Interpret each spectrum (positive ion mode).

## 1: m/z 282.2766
282.2780 ... 100 C18H36NO+ precursor
247.2412 ... 34 C18H31+ (loss of H2O + NH3)
265.2518 ... 30 C18H33O+ (loss of NH3)
97.1006 ... 12 C7H13+
135.1164 ... 11 C10H15+
149.1321 ... 10 C11H17+
114.0909 ... 10 C6H12NO+
111.1163 ... 9 C8H15+
128.1066 ... 9 C7H14NO+
95.0849 ... 8 C7H11+
121.1008 ... 7 C9H13+
163.1477 ... 7
109.1007 ... 6 C8H13+
142.1222 ... 6 C8H16NO+
100.0751 ... 6 C5H10NO+
177.1632 ... 5
111.0801 ... 5 C7H11O+
156.1379 ... 5 C9H18NO+
Annotation: Composition C18H36NO+; not identified further. Eluted at 1483 s.

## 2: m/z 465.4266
97.1006 ... 100 C7H13+
95.0849 ... 80 C7H11+
109.1007 ... 75 C8H13+
111.1163 ... 54 C8H15+
123.1164 ... 49 C9H15+
375.3608 ... 30 C26H47O+ (loss of C4H10O2)
137.1320 ... 30 C10H17+
135.1164 ... 21 C10H15+
149.1318 ... 18 C11H17+
151.1479 ... 17 C11H19+
121.1007 ... 17 C9H13+
163.1475 ... 15 C12H19+
125.1322 ... 13 C9H17+
357.3500 ... 13
347.3673 ... 11 C25H47+
165.1634 ... 10 C12H21+
393.3710 ... 10 C26H49O2+ (loss of C4H8O)
125.0957 ... 10 C8H13O+
Annotation: Tentative composition C30H57O3+. Eluted at 2722 s.

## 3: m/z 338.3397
338.3409 ... 100 C22H44NO+ precursor
303.3039 ... 49 C22H39+ (loss of H2O + NH3)
321.3146 ... 42 C22H41O+ (loss of NH3)
97.1007 ... 31 C7H13+
135.1165 ... 26 C10H15+
149.1322 ... 23 C11H17+
114.0910 ... 22 C6H12NO+
111.1164 ... 21 C8H15+
95.0851 ... 20 C7H11+
128.1067 ... 19 C7H14NO+
109.1008 ... 18 C8H13+
121.1009 ... 17 C9H13+
163.1479 ... 16 C12H19+
142.1224 ... 14 C8H16NO+
100.0752 ... 13 C5H10NO+
123.1165 ... 12 C9H15+
177.1634 ... 11 C13H21+
125.0957 ... 11 C8H13O+
Annotation: Ion C22H44NO+, likely [M+H]+ of C22H43NO; structure open. Class: Fatty Acyls. Eluted at 2255 s.

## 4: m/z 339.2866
339.2881 ... 100 C21H39O3+ precursor
95.0849 ... 15 C7H11+
121.1006 ... 14 C9H13+
135.1164 ... 13 C10H15+
97.1005 ... 12 C7H13+
109.1006 ... 11 C8H13+
149.1319 ... 8 C11H17+
111.1162 ... 6 C8H15+
265.2518 ... 6 C18H33O+ (loss of C3H6O2)
107.0850 ... 5 C8H11+
247.2411 ... 5 C18H31+ (loss of C3H8O3)
123.1162 ... 5 C9H15+
163.1477 ... 4 C12H19+
93.0692 ... 3 C7H9+
139.1113 ... 3 C9H15O+
111.0800 ... 2 C7H11O+
153.1268 ... 2 C10H17O+
125.0957 ... 2 C8H13O+
Annotation: Composition C21H39O3+; not identified further. Eluted at 2849 s.

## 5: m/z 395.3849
109.1006 ... 100 C8H13+
123.1163 ... 68 C9H15+
151.1476 ... 54 C11H19+
111.1162 ... 54 C8H15+
97.1005 ... 50 C7H13+
137.1320 ... 46 C10H17+
95.0849 ... 45 C7H11+
149.1319 ... 24 C11H17+
191.1788 ... 22 C14H23+
125.1318 ... 19 C9H17+
165.1632 ... 18 C12H21+
127.1112 ... 15 C8H15O+
179.1788 ... 10 C13H23+
177.1633 ... 9 C13H21+
193.1940 ... 9 C14H25+
121.1008 ... 9 C9H13+
233.2254 ... 8
135.1164 ... 7 C10H15+
Annotation: Ion C26H51O2+, likely [M+H]+ of C26H50O2; structure open. Eluted at 1781 s.

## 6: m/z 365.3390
113.0592 ... 100 C6H9O2+
109.1007 ... 81 C8H13+
123.1165 ... 78 C9H15+
137.1320 ... 69 C10H17+
151.1476 ... 58 C11H19+
95.0849 ... 52 C7H11+
155.1061 ... 37 C9H15O2+
123.0799 ... 37 C8H11O+
347.3299 ... 36 C24H43O+ (loss of H2O)
127.0750 ... 31 C7H11O2+
97.1005 ... 30 C7H13+
141.0903 ... 29 C8H13O2+
179.1424 ... 29 C12H19O+
137.0958 ... 29 C9H13O+
165.1634 ... 29 C12H21+
111.1165 ... 24 C8H15+
319.3338 ... 24 C23H43+ (loss of CH2O2)
151.1111 ... 22 C10H15O+
Annotation: Composition C24H45O2+; not identified further. Eluted at 2212 s.

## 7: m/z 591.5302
591.5319 ... 100 C38H71O4+ precursor
95.0849 ... 90 C7H11+
109.1007 ... 62 C8H13+
97.1006 ... 45 C7H13+
135.1163 ... 40 C10H15+
121.1008 ... 39 C9H13+
123.1163 ... 30 C9H15+
111.1162 ... 22 C8H15+
265.2516 ... 20 C18H33O+
149.1320 ... 17 C11H17+
137.1321 ... 13 C10H17+
93.0693 ... 13 C7H9+
107.0850 ... 12 C8H11+
151.1475 ... 9 C11H19+
247.2416 ... 8 C18H31+
163.1477 ... 8 C12H19+
165.1631 ... 8 C12H21+
253.2516 ... 7 C17H33O+
Annotation: Composition C38H71O4+; not identified further. Eluted at 3072 s.

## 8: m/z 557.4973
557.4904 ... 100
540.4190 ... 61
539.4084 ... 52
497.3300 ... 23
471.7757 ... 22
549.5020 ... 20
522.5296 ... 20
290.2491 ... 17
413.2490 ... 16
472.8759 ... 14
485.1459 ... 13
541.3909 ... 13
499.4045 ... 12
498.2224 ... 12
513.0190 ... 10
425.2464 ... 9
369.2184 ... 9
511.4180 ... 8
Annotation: No annotation. Eluted at 1352 s.

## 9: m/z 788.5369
184.0726 ... 100 C5H15NO4P+
603.5323 ... 99 C39H71O4+
690.4570 ... 32 C40H67O7P+•
605.5089 ... 14
95.0849 ... 11 C7H11+
109.1007 ... 8 C8H13+
341.3033 ... 7 C21H41O3+
263.2361 ... 6 C18H31O+
350.2680 ... 6 C21H36NO3+
123.1164 ... 6 C9H15+
97.1005 ... 6 C7H13+
265.2518 ... 5 C18H33O+
121.1006 ... 5 C9H13+
337.2724 ... 4 C21H37O3+
135.1165 ... 4
339.2875 ... 4
350.1611 ... 3
267.2676 ... 3
Annotation: Ion C42H79NO10P+, likely [M+H]+ of C42H78NO10P; structure open. Class: Glycerophospholipids. Eluted at 3121 s.

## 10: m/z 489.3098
377.1858 ... 100 C21H30O4P+
321.1237 ... 27 C17H22O4P+
222.9757 ... 20
433.2479 ... 14 C25H38O4P+ (loss of C4H8)
487.2201 ... 3
224.9783 ... 3
265.0618 ... 2
400.9829 ... 2
489.3065 ... 1 C29H46O4P+ precursor
206.9823 ... 1
369.1852 ... 1
Annotation: Ion C29H46O4P+, likely [M+H]+ of C29H45O4P; structure open. Eluted at 1900 s.
Chance of each structure for C29H45O4P [M+H]+: bis(2,4-ditert-butylphenyl) methyl phosphate, COP(=O)(Oc1ccc(C(C)(C)C)cc1C(C)(C)C)Oc1ccc(C(C)(C)C)cc1C(C)(C)C: 37%; other: 63%

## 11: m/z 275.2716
275.2722 ... 100 C20H35+ precursor
135.1164 ... 15 C10H15+
149.1321 ... 12 C11H17+
121.1007 ... 9 C9H13+
163.1476 ... 7 C12H19+
177.1631 ... 5 C13H21+ (loss of C7H14)
95.0849 ... 4 C7H11+
109.1007 ... 4 C8H13+
107.0850 ... 4 C8H11+
191.1789 ... 4 C14H23+ (loss of C6H12)
219.2099 ... 3 C16H27+ (loss of C4H8)
205.1942 ... 3 C15H25+ (loss of C5H10)
123.1164 ... 3 C9H15+
93.0693 ... 2 C7H9+
128.9531 ... 2
193.1944 ... 2 C14H25+ (loss of C6H10)
137.1320 ... 2 C10H17+
233.2260 ... 1 C17H29+ (loss of C3H6)
Annotation: Composition C20H35+; not identified further. Eluted at 1816 s.

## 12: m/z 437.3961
97.1006 ... 100 C7H13+
347.3294 ... 73 C24H43O+ (loss of C4H10O2)
111.1163 ... 66 C8H15+
109.1007 ... 57 C8H13+
365.3401 ... 53 C24H45O2+ (loss of C4H8O)
95.0849 ... 52 C7H11+
337.3452 ... 43 C23H45O+
123.1162 ... 41 C9H15+
329.3197 ... 28
125.1318 ... 24 C9H17+
137.1320 ... 23 C10H17+
135.1165 ... 22 C10H15+
437.3966 ... 21 C28H53O3+ precursor
319.3345 ... 20 C23H43+
151.1476 ... 17 C11H19+
121.1006 ... 17 C9H13+
149.1323 ... 16 C11H17+
163.1477 ... 13 C12H19+
Annotation: Tentative composition C28H53O3+. Eluted at 2184 s.

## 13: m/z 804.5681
184.0726 ... 100 C5H15NO4P+
605.5490 ... 22 C39H73O4+
95.0851 ... 11 C7H11+
691.4620 ... 5
354.8770 ... 5
703.5769 ... 5
97.1004 ... 5 C7H13+
301.7422 ... 4
120.9009 ... 4
155.0082 ... 4
315.8107 ... 4
596.0880 ... 4
758.7343 ... 4
452.0821 ... 4
701.2606 ... 4
588.4078 ... 4
Annotation: Ion C43H83NO10P+, likely [M+H]+ of C43H82NO10P; structure open. Class: Glycerophospholipids. Eluted at 2205 s.

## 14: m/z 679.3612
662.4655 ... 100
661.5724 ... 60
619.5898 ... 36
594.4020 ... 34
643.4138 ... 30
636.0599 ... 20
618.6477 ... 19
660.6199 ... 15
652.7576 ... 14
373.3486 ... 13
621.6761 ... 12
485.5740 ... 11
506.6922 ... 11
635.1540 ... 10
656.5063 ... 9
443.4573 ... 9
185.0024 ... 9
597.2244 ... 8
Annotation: Not annotated. Eluted at 2348 s.

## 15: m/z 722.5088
184.0726 ... 100 C5H15NO4P+
359.2570 ... 26 C23H35O3+
185.0764 ... 20
364.2599 ... 10 C18H39NO4P+
186.0771 ... 6
266.2830 ... 6 C18H36N+
146.9814 ... 5
131.0852 ... 3
129.0542 ... 3
119.0850 ... 3
95.0848 ... 3
133.1007 ... 3
201.1632 ... 3
93.0693 ... 2
117.0694 ... 2
121.1006 ... 2
124.9994 ... 2
145.1008 ... 2
Annotation: Composition C41H73NO7P+; not identified further. Eluted at 3191 s.

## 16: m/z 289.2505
289.2516 ... 100 C20H33O+ precursor
271.2412 ... 23 C20H31+ (loss of H2O)
121.1008 ... 10 C9H13+
135.1164 ... 9 C10H15+
149.1321 ... 8 C11H17+
163.1476 ... 7 C12H19+
191.1788 ... 7 C14H23+ (loss of C6H10O)
177.1632 ... 6 C13H21+
107.0851 ... 6 C8H11+
95.0850 ... 5 C7H11+
109.1007 ... 4 C8H13+
173.1318 ... 4 C13H17+
175.1477 ... 4 C13H19+
187.1477 ... 4 C14H19+
93.0692 ... 4 C7H9+
145.1008 ... 3 C11H13+
189.1629 ... 3 C14H21+
123.1163 ... 3 C9H15+
Annotation: Ion C20H33O+, likely [M+H]+ of C20H32O; structure open. Eluted at 1447 s.

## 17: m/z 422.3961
121.1006 ... 100 C9H13+
135.1163 ... 78 C10H15+
95.0848 ... 62 C7H11+
359.3658 ... 46 C26H47+ (loss of CH5NO2)
149.1320 ... 38 C11H17+
109.1006 ... 38 C8H13+
107.0850 ... 38 C8H11+
93.0692 ... 27 C7H9+
97.1005 ... 26 C7H13+
123.1164 ... 25 C9H15+
387.3599 ... 20 C27H47O+ (loss of H2O + NH3)
422.3995 ... 19 C27H52NO2+ precursor
111.1163 ... 17 C8H15+
369.3509 ... 16 C27H45+ (loss of 2 H2O + NH3)
405.3701 ... 16 C27H49O2+ (loss of NH3)
163.1476 ... 13 C12H19+
377.3768 ... 10 C26H49O+ (loss of CH3NO)
137.1324 ... 9 C10H17+
Annotation: Tentative composition C27H52NO2+. Eluted at 2498 s.

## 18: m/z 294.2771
294.2780 ... 100 C19H36NO+ precursor
277.2517 ... 18 C19H33O+ (loss of NH3)
259.2411 ... 10 C19H31+ (loss of H2O + NH3)
109.1007 ... 2 C8H13+
95.0849 ... 2 C7H11+
123.1163 ... 1 C9H15+
179.1789 ... 1 C13H23+
128.1066 ... 1 C7H14NO+
265.2519 ... 1 C18H33O+ (loss of CH3N)
97.1005 ... 1 C7H13+
193.1941 ... 1 C14H25+
142.1222 ... 1 C8H16NO+
161.1321 ... 1 C12H17+
163.1477 ... 1 C12H19+
137.1321 ... 1 C10H17+
135.1163 ... 1 C10H15+
147.1163 ... 1 C11H15+
114.0910 ... 1 C6H12NO+
Annotation: Composition C19H36NO+; not identified further. Eluted at 1441 s.

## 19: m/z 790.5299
184.0727 ... 100 C5H15NO4P+
95.0849 ... 36 C7H11+
91.0536 ... 28 C7H7+
131.0851 ... 23 C10H11+
93.0693 ... 23 C7H9+
109.1007 ... 23 C8H13+
649.5171 ... 21 C43H69O4+
121.1007 ... 20 C9H13+
119.0850 ... 19 C9H11+
117.0694 ... 18 C9H9+
135.1164 ... 18 C10H15+
105.0693 ... 18 C8H9+
107.0850 ... 16 C8H11+
145.1008 ... 15 C11H13+
339.2883 ... 15 C21H39O3+
97.1006 ... 13 C7H13+
354.2778 ... 11 C24H36NO+
133.1007 ... 11 C10H13+
Annotation: Composition C45H77NO8P+; not identified further. Class: Glycerophospholipids. Eluted at 3199 s.

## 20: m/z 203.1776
203.1786 ... 100 C15H23+ precursor
147.1164 ... 12 C11H15+ (loss of C4H8)
133.1006 ... 12 C10H13+ (loss of C5H10)
119.0850 ... 7 C9H11+ (loss of C6H12)
161.1320 ... 6 C12H17+ (loss of C3H6)
121.1007 ... 5 C9H13+ (loss of C6H10)
105.0693 ... 3 C8H9+ (loss of C7H14)
109.1007 ... 3 C8H13+ (loss of C7H10)
107.0851 ... 3 C8H11+ (loss of C7H12)
95.0848 ... 2 C7H11+
175.1475 ... 2 C13H19+ (loss of C2H4)
135.1161 ... 2 C10H15+ (loss of C5H8)
135.0802 ... 2
91.0537 ... 1 C7H7+
175.1115 ... 1
142.1586 ... 1
93.0691 ... 1 C7H9+
133.0643 ... 1
Annotation: Composition C15H23+; not identified further. Eluted at 1311 s.

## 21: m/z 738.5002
597.4853 ... 100 C39H65O4+
313.2725 ... 76 C19H37O3+
184.0727 ... 49 C5H15NO4P+
640.4417 ... 14 C36H65O7P+•
95.0850 ... 11 C7H11+
131.0851 ... 9 C10H11+
201.1633 ... 8 C15H21+
328.2627 ... 7 C22H34NO+
239.2363 ... 7 C16H31O+
367.2827 ... 7 C22H39O4+
109.1008 ... 6 C8H13+
145.1006 ... 6 C11H13+
119.0850 ... 6 C9H11+
91.0536 ... 6 C7H7+
117.0695 ... 5 C9H9+
159.1163 ... 5 C12H15+
93.0693 ... 5 C7H9+
133.1007 ... 5 C10H13+
Annotation: Composition C41H73NO8P+; not identified further. Eluted at 3078 s.

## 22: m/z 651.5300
651.5317 ... 100 C43H71O4+ precursor
95.0849 ... 82 C7H11+
91.0536 ... 67 C7H7+
131.0851 ... 64 C10H11+
119.0849 ... 53 C9H11+
109.1007 ... 53 C8H13+
105.0693 ... 48 C8H9+
93.0693 ... 47 C7H9+
117.0694 ... 47 C9H9+
145.1007 ... 40 C11H13+
133.1007 ... 31 C10H13+
107.0849 ... 27 C8H11+
123.1163 ... 27 C9H15+
341.3036 ... 26 C21H41O3+
97.1006 ... 26 C7H13+
159.1162 ... 25 C12H15+
129.0694 ... 24 C10H9+
143.0850 ... 24 C11H11+
Annotation: Composition C43H71O4+; not identified further. Class: Glycerolipids. Eluted at 2970 s.

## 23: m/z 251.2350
251.2362 ... 100 C17H31O+ precursor
233.2259 ... 25 C17H29+ (loss of H2O)
97.1007 ... 15 C7H13+
135.1165 ... 12 C10H15+
95.0850 ... 12 C7H11+
149.1322 ... 10 C11H17+
109.1008 ... 10 C8H13+
121.1009 ... 9 C9H13+
111.0801 ... 7 C7H11O+
123.1165 ... 6 C9H15+
111.1164 ... 6 C8H15+
163.1479 ... 6 C12H19+ (loss of C5H12O)
137.1322 ... 5 C10H17+
97.0643 ... 5 C6H9O+
125.0957 ... 4 C8H13O+
151.1478 ... 4 C11H19+
107.0851 ... 4 C8H11+
177.1634 ... 4 C13H21+ (loss of C4H10O)
Annotation: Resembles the [M+H-H2O]+ spectrum of Lactobacillic acid (CCCCCCC1CC1CCCCCCCCCC(=O)O, m/z 279.2682); the precursor differs by -C2H4. That gives C17H31O+. Eluted at 1334 s.

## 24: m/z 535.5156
268.2625 ... 100 C17H34NO+
233.2260 ... 41 C17H29+
251.2362 ... 34 C17H31O+
135.1164 ... 18 C10H15+
97.1004 ... 16 C7H13+
114.0907 ... 14 C6H12NO+
128.1068 ... 10 C7H14NO+
149.1319 ... 10 C11H17+
121.1008 ... 9 C9H13+
111.1162 ... 8 C8H15+
95.0851 ... 8 C7H11+
137.1321 ... 8 C10H17+
100.0752 ... 8 C5H10NO+
142.1218 ... 6 C8H16NO+
139.1107 ... 5 C9H15O+
111.0797 ... 5 C7H11O+
163.1479 ... 5 C12H19+
109.1008 ... 5 C8H13+
Annotation: Composition C34H67N2O2+; not identified further. Class: Fatty Acyls. Eluted at 1338 s.

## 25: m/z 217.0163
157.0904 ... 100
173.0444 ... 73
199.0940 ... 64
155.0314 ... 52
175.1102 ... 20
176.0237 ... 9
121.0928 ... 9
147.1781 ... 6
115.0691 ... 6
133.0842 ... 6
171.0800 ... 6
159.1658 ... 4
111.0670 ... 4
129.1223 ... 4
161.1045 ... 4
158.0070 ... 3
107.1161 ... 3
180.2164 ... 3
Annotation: No annotation. Eluted at 1785 s.

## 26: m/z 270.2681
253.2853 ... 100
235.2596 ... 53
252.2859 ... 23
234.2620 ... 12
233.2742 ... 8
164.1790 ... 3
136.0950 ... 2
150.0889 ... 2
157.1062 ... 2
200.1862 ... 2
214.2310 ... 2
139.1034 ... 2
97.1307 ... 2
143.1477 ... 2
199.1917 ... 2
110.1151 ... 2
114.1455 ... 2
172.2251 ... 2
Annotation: No confident match or formula. Eluted at 1340 s.

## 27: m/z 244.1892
181.1581 ... 100 C12H21O+ (loss of CH5NO2)
163.1476 ... 79 C12H19+ (loss of CH7NO3)
227.1635 ... 58 C13H23O3+ (loss of NH3)
244.1905 ... 16 C13H26NO3+ precursor
198.1847 ... 16 C12H24NO+ (loss of CH2O2)
97.1005 ... 16 C7H13+
121.1006 ... 10 C9H13+
107.0850 ... 6 C8H11+
111.0799 ... 5 C7H11O+
95.0848 ... 4 C7H11+
111.1162 ... 4
125.0956 ... 3
123.1165 ... 3
128.9529 ... 3
97.0641 ... 3
93.0694 ... 2
139.1111 ... 2
109.1011 ... 2
Annotation: Composition C13H26NO3+; not identified further. Eluted at 1686 s.

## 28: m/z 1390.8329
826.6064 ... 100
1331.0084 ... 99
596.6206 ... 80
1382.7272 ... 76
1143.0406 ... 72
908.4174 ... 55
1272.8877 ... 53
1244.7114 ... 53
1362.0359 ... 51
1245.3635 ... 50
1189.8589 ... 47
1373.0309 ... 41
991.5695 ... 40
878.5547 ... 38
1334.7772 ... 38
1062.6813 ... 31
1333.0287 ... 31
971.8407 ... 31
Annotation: Unassigned. Eluted at 2823 s.

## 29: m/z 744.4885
184.0726 ... 100
701.4489 ... 97 C39H67NaO7P+ (loss of C2H5N)
603.4711 ... 49
164.0079 ... 39 C2H8NNaO4P+
744.4865 ... 23 C41H72NNaO7P+ precursor
461.2044 ... 16 C23H35NaO6P+
120.9657 ... 14
581.4905 ... 11
279.2671 ... 9 C19H35O+
146.9814 ... 8 C2H5NaO4P+
185.0764 ... 6
145.9973 ... 6 C2H6NNaO3P+
621.4818 ... 6
386.2415 ... 4 C18H38NNaO4P+
560.4697 ... 4
685.4658 ... 4
684.4637 ... 4
561.4747 ... 3
Annotation: Composition C41H72NNaO7P+; not identified further. Class: Glycerophospholipids. Eluted at 3212 s.

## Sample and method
Sample origin: Homo sapiens
Mass spectrometer: LTQ Orbitrap Velos
Sample metadata: time: 7 hours; material: Calu-3 2B4 cells; treatment: MERS-CoV delta4b mutant infection; method: lipidomics, positive mode
Project: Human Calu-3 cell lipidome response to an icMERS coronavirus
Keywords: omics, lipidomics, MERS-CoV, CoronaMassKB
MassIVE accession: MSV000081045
